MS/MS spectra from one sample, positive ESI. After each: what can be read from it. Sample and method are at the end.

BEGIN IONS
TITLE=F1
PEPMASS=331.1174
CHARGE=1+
107.0492 8 C7H7O+
145.0652 6 C10H9O+
173.0597 8 C11H9O2+
179.0858 7 C14H11+
197.0965 6 C14H13O+
207.0807 14 C15H11O+
210.0676 8
221.0963 31 C16H13O+
225.0912 52 C15H13O2+
226.0943 9
239.1068 7 C16H15O2+ (loss of C2H4O4)
249.0912 50 C17H13O2+ (loss of CH6O4)
250.0947 9
253.0861 6 C16H13O3+ (loss of C2H6O3)
267.1018 100 C17H15O3+ (loss of CH2O2 + H2O)
268.1050 18
277.0861 14 C18H13O3+ (loss of 3 H2O)
295.0961 24 C18H15O4+ (loss of 2 H2O)
END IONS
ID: Likely formula C18H18O6 ([M+H]+, ion C18H19O6+). Estimated probability 1.00. Observed at 3.7 min.

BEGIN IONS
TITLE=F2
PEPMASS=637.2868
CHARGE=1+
140.0698 9 C7H10NO2+
164.0703 7 C9H10NO2+
166.0862 17 C9H12NO2+
287.1423 11 C21H19O+
311.1403 41 C18H19N2O3+
312.1469 16 C18H20N2O3+•
313.1174 10 C17H17N2O4+
313.1534 14 C15H23NO6+•
337.1161 24 C16H19NO7+•
338.1249 9 C16H20NO7+
339.1323 16 C16H21NO7+•
340.1390 8 C16H22NO7+
452.2179 100 C25H30N3O5+
453.2218 35
478.1974 26 C26H28N3O6+
479.2014 16 C23H31N2O9+
619.2748 41 C33H39N4O8+ (loss of H2O)
620.2770 17
END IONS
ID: Likely formula C33H40N4O9 ([M+H]+, ion C33H41N4O9+). Estimated probability 0.93. Observed at 3.5 min.
Structure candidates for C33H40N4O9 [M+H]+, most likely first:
CC1=C(CCC(=O)O)C(=Cc2[nH]c(CC3NC(=O)C(C(O)CO)=C3C)c(C)c2CCC(=O)O)N=C1C=C1NC(=O)C(C)=C1CCO (in silico) 0.06
Cc1c(C=O)[nH]c(Cc2[nH]c3c(c2C)C(=O)C(C(=O)O)C3c2[nH]c(CC3NC(=O)C(CO)C3C)c(C)c2CCC(=O)O)c1CCO (in silico) 0.04
something else 0.90

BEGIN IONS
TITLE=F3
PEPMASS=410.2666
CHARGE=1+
95.0866 3
98.9870 3
119.0827 3
151.0803 3
155.0110 4 C3H8O5P+
175.0262 3
187.1485 4
209.0828 3
238.2534 100 C16H32N+
239.2569 21
256.2638 17 C16H34NO+
336.2263 4
337.2362 3
392.2575 7 C19H39NO5P+ (loss of H2O)
410.2671 10 precursor
END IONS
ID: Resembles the [M+H]+ spectrum of LPE O-16:1 (m/z 438.2979); the precursor differs by -C2H4. (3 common, 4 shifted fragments) That gives C19H40NO6P ([M+H]+). Likely change: C2H4 fewer (chain two carbons shorter). The link is tentative. Observed at 5.9 min.

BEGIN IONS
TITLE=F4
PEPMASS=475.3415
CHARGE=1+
107.0846 8 C8H11+
119.0855 16 C9H11+
133.0994 7
145.1024 12
147.1170 10 C11H15+
149.1327 10 C11H17+
159.1158 10
161.1337 8
173.1329 15 C13H17+
175.1462 18
177.1640 100 C13H21+
178.1671 11
187.1481 14 C14H19+
189.1632 20 C14H21+
199.1479 7 C15H19+
201.1635 11 C15H21+
250.1781 11
473.3240 12
END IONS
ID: Likely formula C29H46O5 ([M+H]+, ion C29H47O5+). Estimated probability 0.92. Observed at 5.0 min.

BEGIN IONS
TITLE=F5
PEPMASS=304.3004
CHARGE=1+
91.0545 87 C7H7+
92.0581 8
175.1476 4 C13H19+
212.2371 100 C14H30N+ (loss of C7H8)
213.2406 16
304.2992 100 precursor
END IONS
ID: [M]+ of C21H38N: Benzododecinium, CCCCCCCCCCCC[N+](C)(C)Cc1ccccc1, or an isomer much like it. Likely class: Benzene and substituted derivatives. Estimated probability 0.96. Observed at 6.2 min.
Structure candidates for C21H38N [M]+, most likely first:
Benzododecinium, CCCCCCCCCCCC[N+](C)(C)Cc1ccccc1 0.96
something else 0.04

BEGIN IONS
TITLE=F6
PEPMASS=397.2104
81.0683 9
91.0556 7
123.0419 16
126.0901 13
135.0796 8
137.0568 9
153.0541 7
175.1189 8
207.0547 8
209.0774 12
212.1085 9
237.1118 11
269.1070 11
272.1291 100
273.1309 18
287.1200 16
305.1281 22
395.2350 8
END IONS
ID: No annotation. Observed at 4.7 min.

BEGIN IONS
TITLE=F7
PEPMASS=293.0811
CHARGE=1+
165.0687 3
173.0635 5
190.0773 4
191.0850 8 C15H11+
211.0765 9
218.0701 4
219.0814 17 C16H11O+ (loss of C2H2O3)
220.0841 3
237.0916 9 C16H13O2+ (loss of C2O2)
247.0748 100 C17H11O2+ (loss of CH2O2)
248.0782 19
249.0910 4
253.0847 3
265.0859 9 C17H13O3+ (loss of CO)
275.0712 15 C18H11O3+ (loss of H2O)
276.0767 4
277.0862 5
293.0786 9 precursor
END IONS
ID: Composition C18H13O4+; not identified further. Estimated probability 1.00. Observed at 3.5 min.
Structure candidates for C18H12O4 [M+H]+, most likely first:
2,3-bis(4-hydroxyphenyl)cyclohexa-2,5-diene-1,4-dione, O=C1C=CC(=O)C(c2ccc(O)cc2)=C1c1ccc(O)cc1 0.06
4,5,9-trihydroxy-2-methylbenzo[b]fluoren-10-one, Cc1cc(O)c2c(c1)C=C1C(=O)c3c(O)cccc3C(O)=C12 0.04
something else 0.90

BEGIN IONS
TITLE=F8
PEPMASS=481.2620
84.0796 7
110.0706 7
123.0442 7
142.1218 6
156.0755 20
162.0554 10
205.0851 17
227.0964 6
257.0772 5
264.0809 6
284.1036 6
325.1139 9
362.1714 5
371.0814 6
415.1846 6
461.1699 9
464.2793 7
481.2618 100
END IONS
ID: No confident match or formula. Observed at 3.2 min.

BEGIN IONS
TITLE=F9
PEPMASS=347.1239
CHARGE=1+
213.0653 10 C12H9N2O2+
227.0814 15 C13H11N2O2+
229.0976 10 C13H13N2O2+
241.0989 14
255.0764 24 C14H11N2O3+ (loss of C3H8O3)
255.1107 13
265.0884 9
269.0912 24 C15H13N2O3+ (loss of C2H6O3)
273.0842 10
283.1079 51 C16H15N2O3+ (loss of CH2O2 + H2O)
284.1121 13
293.0912 18 C17H13N2O3+ (loss of 3 H2O)
301.1192 9 C16H17N2O4+ (loss of CH2O2)
311.1030 100 C17H15N2O4+ (loss of 2 H2O)
312.1074 17
329.1138 82 C17H17N2O5+ (loss of H2O)
330.1162 16
347.1235 22 precursor
END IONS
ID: Likely formula C17H18N2O6 ([M+H]+, ion C17H19N2O6+). Estimated probability 0.86. Observed at 3.5 min.
Structure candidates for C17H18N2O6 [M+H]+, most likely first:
O=Cc1cc(CCC(=O)O)c(Cc2[nH]c(C=O)cc2CCC(=O)O)[nH]1 0.20
something else 0.80

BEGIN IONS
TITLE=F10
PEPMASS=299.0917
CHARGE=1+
107.0500 11 C7H7O+
123.0439 20
145.0641 10 C10H9O+
165.0694 11 C13H9+
179.0868 22
182.0752 10
183.0803 19 C13H11O+
197.0949 20
207.0806 39 C15H11O+ (loss of C2H4O4)
210.0677 24 C14H10O2+•
211.0739 37
225.0909 100 C15H13O2+ (loss of C2H2O3)
226.0939 10
235.0739 12
253.0861 86 C16H13O3+ (loss of CH2O2)
254.0908 10
257.0793 54
258.0881 11 C15H14O4+•
END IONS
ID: Composition C17H15O5+; not identified further. Estimated probability 1.00. Observed at 3.6 min.

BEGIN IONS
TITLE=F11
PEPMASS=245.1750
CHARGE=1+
81.0712 9
91.0543 9 C7H7+
93.0702 27 C7H9+
95.0867 14
105.0684 6
107.0856 100 C8H11+
109.1021 22 C8H13+
111.0812 8 C7H11O+
121.1008 41 C9H13+
125.0605 6 C7H9O2+
125.0961 10 C8H13O+
135.1181 12
153.0913 18
163.1481 65 C12H19+ (loss of CH6O4)
164.1519 6
167.1066 6 C10H15O2+ (loss of C3H10O2)
191.1448 7
209.1527 10 C13H21O2+ (loss of 2 H2O)
END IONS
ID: Likely formula C13H24O4 ([M+H]+, ion C13H25O4+). Likely class: Prenol lipids. Estimated probability 0.95. Observed at 3.5 min.

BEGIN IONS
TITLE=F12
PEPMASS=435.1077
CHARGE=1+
107.0489 33 C7H7O+
297.0390 5 C16H9O6+
311.0554 26 C17H11O6+
312.0582 6
323.0557 58 C18H11O6+
324.0559 10
371.0926 5 C23H15O5+ (loss of CH2O2 + H2O)
384.0626 8
385.0676 4
399.0860 39 C24H15O6+ (loss of 2 H2O)
400.0907 12
401.0783 5
402.0729 18 C23H14O7+•
403.0791 5
417.0966 100 C24H17O7+ (loss of H2O)
418.0995 27
419.1031 6
435.1083 17 precursor
END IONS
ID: Likely formula C24H18O8 ([M+H]+, ion C24H19O8+). Estimated probability 0.93. Observed at 4.0 min.

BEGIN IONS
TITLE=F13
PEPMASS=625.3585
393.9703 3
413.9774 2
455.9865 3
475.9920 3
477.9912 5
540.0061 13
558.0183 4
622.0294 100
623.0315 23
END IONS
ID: Unknown. Observed at 4.3 min.

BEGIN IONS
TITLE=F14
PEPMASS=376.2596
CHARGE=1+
125.0711 5 C6H9N2O+
126.0556 4 C6H8NO2+
191.1198 1
208.1439 7 C11H18N3O+
209.1287 21 C11H17N2O2+
210.1291 4
218.1293 9 C12H16N3O+
219.1162 3
274.1942 2
275.1745 16 C16H23N2O2+
276.1826 3
292.2026 29 C16H26N3O2+ (loss of C5H8O)
293.1884 17 C19H23N3+•
294.1938 3
302.1868 36 C17H24N3O2+ (loss of C4H10O)
303.1895 6
358.2503 5 C21H32N3O2+ (loss of H2O)
376.2599 100 precursor
END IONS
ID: Composition C21H34N3O3+; not identified further. Likely class: Benzene and substituted derivatives. Estimated probability 0.94. Observed at 5.5 min.

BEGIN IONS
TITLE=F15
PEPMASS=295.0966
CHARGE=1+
107.0488 7 C7H7O+
145.0648 5 C10H9O+
173.0594 13 C11H9O2+
179.0855 8 C14H11+
197.0952 8 C14H13O+ (loss of C4H2O3)
207.0801 18 C15H11O+ (loss of C3H4O3)
210.0679 10 C14H10O2+•
221.0960 37 C16H13O+ (loss of C2H2O3)
225.0909 43 C15H13O2+ (loss of C3H2O2)
226.0946 7
239.1067 7 C16H15O2+ (loss of C2O2)
249.0911 57 C17H13O2+ (loss of CH2O2)
250.0947 12
253.0858 6 C16H13O3+ (loss of C2H2O)
267.1013 100 C17H15O3+ (loss of CO)
268.1044 17
277.0861 23 C18H13O3+ (loss of H2O)
295.0962 33 precursor
END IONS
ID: Composition C18H15O4+; not identified further. Estimated probability 1.00. Observed at 3.7 min.

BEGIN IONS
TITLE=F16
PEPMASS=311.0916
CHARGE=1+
107.0491 12 C7H7O+
121.0287 4
145.0650 7 C10H9O+
147.0434 3
191.0868 4
209.0967 3
211.0748 6 C14H11O2+
219.0802 13 C16H11O+ (loss of C2H4O4)
221.0956 6 C16H13O+ (loss of C2H2O4)
231.0793 3
237.0908 13 C16H13O2+ (loss of C2H2O3)
247.0753 100 C17H11O2+ (loss of CH2O2 + H2O)
248.0791 19
249.0883 5
265.0854 15 C17H13O3+ (loss of CH2O2)
275.0706 5 C18H11O3+ (loss of 2 H2O)
293.0797 3
311.0914 5 precursor
END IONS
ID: Composition C18H15O5+; not identified further. Estimated probability 1.00. Observed at 3.5 min.

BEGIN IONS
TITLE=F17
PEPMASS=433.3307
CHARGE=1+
95.0856 9 C7H11+
107.0850 10 C8H11+
109.1010 10 C8H13+
133.0977 9
143.1057 10 C8H15O2+
145.1022 23 C11H13+
147.1187 10
157.1017 9 C12H13+
159.1171 18 C12H15+
199.1465 20
213.1622 11
215.1798 22 C16H23+
227.1795 17 C17H23+
255.2122 21
303.2259 14
397.3107 100 C27H41O2+ (loss of 2 H2O)
398.3127 28
415.3195 23 C27H43O3+ (loss of H2O)
END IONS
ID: Composition C27H45O4+; not identified further. Likely class: Steroids and steroid derivatives. Estimated probability 0.99. Observed at 6.5 min.

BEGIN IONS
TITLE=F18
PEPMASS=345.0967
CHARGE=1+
107.0489 5 C7H7O+
123.0426 4
145.0618 4
160.0421 4
178.0513 6
207.0801 5 C15H11O+
211.0782 11
235.0733 19
237.0917 6 C16H13O2+
253.0848 23
263.0701 100 C17H11O3+ (loss of CH6O4)
264.0755 15
265.0895 6
281.0801 37 C17H13O4+ (loss of CH2O2 + H2O)
282.0824 6
291.0640 10
302.1970 7
309.0786 11
END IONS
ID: Composition C18H17O7+; not identified further. This ion alone may not settle the call. Estimated probability 0.93. Observed at 3.0 min.

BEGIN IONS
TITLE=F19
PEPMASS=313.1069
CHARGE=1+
147.0440 5 C9H7O2+
149.0594 3
203.0849 6 C16H11+
207.0810 6 C15H11O+
219.0818 10
221.0961 31 C16H13O+ (loss of C2H4O4)
222.1022 4
225.0901 12 C15H13O2+ (loss of C3H4O3)
231.0805 50 C17H11O+ (loss of CH6O4)
232.0840 9
235.0748 9 C16H11O2+ (loss of C2H6O3)
247.0758 5 C17H11O2+ (loss of CH6O3)
248.0825 3
249.0911 100 C17H13O2+ (loss of CH2O2 + H2O)
250.0943 16
251.0950 3
253.0872 4
263.0748 10
END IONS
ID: Likely formula C18H16O5 ([M+H]+, ion C18H17O5+). Estimated probability 0.97. Observed at 3.7 min.

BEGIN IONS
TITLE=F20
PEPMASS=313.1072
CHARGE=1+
107.0497 3
131.0489 3
147.0437 3
203.0862 6 C16H11+
207.0806 5 C15H11O+
219.0802 7 C16H11O+ (loss of C2H6O4)
221.0960 24 C16H13O+ (loss of C2H4O4)
222.0995 5
225.0909 14 C15H13O2+ (loss of C3H4O3)
231.0809 44 C17H11O+ (loss of CH6O4)
232.0847 8
235.0761 7 C16H11O2+ (loss of C2H6O3)
247.0760 3
248.0825 3
249.0908 100 C17H13O2+ (loss of CH2O2 + H2O)
250.0943 17
253.0861 3
263.0703 5 C17H11O3+ (loss of CH6O2)
END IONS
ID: Likely formula C18H16O5 ([M+H]+, ion C18H17O5+). Estimated probability 0.97. Observed at 3.6 min.

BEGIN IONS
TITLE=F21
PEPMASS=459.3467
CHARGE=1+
107.0855 11 C8H11+
119.0863 20 C9H11+
121.1005 17 C9H13+
133.1020 10 C10H13+
137.0570 11
145.1002 8
147.1164 10 C11H15+
149.1330 16 C11H17+
159.1160 13 C12H15+
161.1329 11 C12H17+
175.1479 19 C13H19+
177.1643 100 C13H21+
178.1676 23
187.1477 8 C14H19+
189.1636 21 C14H21+
201.1632 16 C15H21+
203.1803 16 C15H23+
441.3375 9 C29H45O3+ (loss of H2O)
END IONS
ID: Likely formula C29H46O4 ([M+H]+, ion C29H47O4+). Likely class: Prenol lipids. Estimated probability 0.92. Observed at 5.6 min.

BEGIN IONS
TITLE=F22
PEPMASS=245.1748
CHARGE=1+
81.0702 15 C6H9+
83.0867 13
91.0548 14 C7H7+
93.0713 37
105.0701 32 C8H9+
107.0860 65 C8H11+
109.1002 17
111.0805 8 C7H11O+
119.0849 65 C9H11+
121.1005 100 C9H13+
122.1039 19
125.0585 15
133.1005 10 C10H13+
153.0914 14
161.1324 87 C12H17+ (loss of CH8O4)
162.1376 12
163.1484 77 C12H19+ (loss of CH6O4)
209.1535 9 C13H21O2+ (loss of 2 H2O)
END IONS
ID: Likely formula C13H24O4 ([M+H]+, ion C13H25O4+). Likely class: Prenol lipids. Estimated probability 0.94. Observed at 3.3 min.

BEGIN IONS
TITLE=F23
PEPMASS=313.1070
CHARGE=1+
107.0491 8 C7H7O+
145.0653 7 C10H9O+
173.0598 13 C11H9O2+
179.0855 9 C14H11+
197.0959 11 C14H13O+
207.0805 23 C15H11O+
210.0686 11
221.0960 43 C16H13O+ (loss of C2H4O4)
225.0910 52 C15H13O2+ (loss of C3H4O3)
226.0945 7
239.1060 10 C16H15O2+ (loss of C2H2O3)
249.0906 62 C17H13O2+ (loss of CH2O2 + H2O)
250.0941 13
253.0863 8 C16H13O3+ (loss of C2H4O2)
267.1016 100 C17H15O3+ (loss of CH2O2)
268.1042 17
277.0863 24 C18H13O3+ (loss of 2 H2O)
295.0960 26 C18H15O4+ (loss of H2O)
END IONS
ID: Composition C18H17O5+; not identified further. Estimated probability 1.00. Observed at 3.8 min.

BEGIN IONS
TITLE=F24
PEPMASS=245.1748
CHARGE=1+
79.0547 10 C6H7+
81.0705 12 C6H9+
93.0700 42 C7H9+
95.0859 18 C7H11+
105.0691 14 C8H9+
107.0854 100 C8H11+
109.1017 26 C8H13+
111.0797 10 C7H11O+
121.1012 54 C9H13+
123.1170 12 C9H15+
125.0604 11 C7H9O2+
125.0969 10 C8H13O+
135.1164 20 C10H15+
139.0739 14
163.1481 93 C12H19+ (loss of CH6O4)
164.1512 12
191.1416 10
209.1521 11
END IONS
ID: Likely formula C13H24O4 ([M+H]+, ion C13H25O4+). Likely class: Prenol lipids. Estimated probability 0.95. Observed at 3.2 min.

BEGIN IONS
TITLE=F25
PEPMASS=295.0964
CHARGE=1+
134.0608 9
193.1013 8 C15H13+
202.0753 7
203.0865 11 C16H11+ (loss of C2H4O4)
206.0723 5
207.0792 13
219.0805 14 C16H11O+ (loss of C2H4O3)
221.0957 41 C16H13O+ (loss of C2H2O3)
222.0991 9
225.0923 7
231.0812 100 C17H11O+ (loss of CH2O2 + H2O)
232.0852 18
235.0761 12 C16H11O2+ (loss of C2H4O2)
248.0861 7
249.0911 87 C17H13O2+ (loss of CH2O2)
250.0954 14
263.0731 15
277.0863 6 C18H13O3+ (loss of H2O)
END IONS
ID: Composition C18H15O4+; not identified further. Estimated probability 1.00. Observed at 3.6 min.

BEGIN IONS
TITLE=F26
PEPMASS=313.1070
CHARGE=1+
107.0495 4
131.0495 4 C9H7O+
203.0856 3
207.0804 4 C15H11O+
219.0801 4
221.0961 30 C16H13O+ (loss of C2H4O4)
222.1000 4
225.0909 19 C15H13O2+ (loss of C3H4O3)
226.0951 3
231.0810 37 C17H11O+ (loss of CH6O4)
232.0841 7
235.0749 7 C16H11O2+ (loss of C2H6O3)
247.0756 6 C17H11O2+ (loss of CH6O3)
248.0826 2
249.0908 100 C17H13O2+ (loss of CH2O2 + H2O)
250.0946 19
253.0857 5 C16H13O3+ (loss of C2H4O2)
263.0715 5 C17H11O3+ (loss of CH6O2)
END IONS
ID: Likely formula C18H16O5 ([M+H]+, ion C18H17O5+). Estimated probability 0.97. Observed at 3.6 min.

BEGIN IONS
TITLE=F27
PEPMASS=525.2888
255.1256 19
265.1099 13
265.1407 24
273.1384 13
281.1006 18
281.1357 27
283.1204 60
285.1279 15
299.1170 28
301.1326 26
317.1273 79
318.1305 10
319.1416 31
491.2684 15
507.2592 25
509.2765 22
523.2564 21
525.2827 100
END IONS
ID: Not annotated. Observed at 3.3 min.

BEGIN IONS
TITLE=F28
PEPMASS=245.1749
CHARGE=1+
79.0546 9 C6H7+
81.0696 9 C6H9+
93.0696 27 C7H9+
95.0859 23 C7H11+
105.0696 10 C8H9+
107.0856 100 C8H11+
108.0886 9
109.1017 25 C8H13+
121.1014 49 C9H13+
125.0596 9 C7H9O2+
125.0958 9 C8H13O+
135.1172 15 C10H15+
153.0919 12
163.1480 92 C12H19+ (loss of CH6O4)
164.1515 10
173.1337 9
191.1426 13 C13H19O+ (loss of 3 H2O)
209.1527 12 C13H21O2+ (loss of 2 H2O)
END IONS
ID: Likely formula C13H24O4 ([M+H]+, ion C13H25O4+). Likely class: Prenol lipids. Estimated probability 0.95. Observed at 3.4 min.

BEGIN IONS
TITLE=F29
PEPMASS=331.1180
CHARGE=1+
107.0492 11 C7H7O+
145.0655 7 C10H9O+
173.0600 8 C11H9O2+
179.0856 6 C14H11+
197.0952 7
207.0797 14 C15H11O+
210.0675 8
221.0960 31 C16H13O+
225.0909 53 C15H13O2+
226.0941 8
239.1077 9 C16H15O2+ (loss of C2H4O4)
249.0912 54 C17H13O2+ (loss of CH6O4)
250.0946 10
253.0846 8
267.1016 100 C17H15O3+ (loss of CH2O2 + H2O)
268.1049 16
277.0861 15 C18H13O3+ (loss of 3 H2O)
295.0970 31 C18H15O4+ (loss of 2 H2O)
END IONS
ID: Likely formula C18H18O6 ([M+H]+, ion C18H19O6+). Estimated probability 1.00. Observed at 3.8 min.

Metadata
Species: Ceratotherium simum simum
Acquired on: maXis
Study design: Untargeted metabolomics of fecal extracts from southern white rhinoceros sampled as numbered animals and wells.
Extract: methanol
Method: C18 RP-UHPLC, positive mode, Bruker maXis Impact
Material: feces
Data set: SD Zoo - TheWilds - Maxis
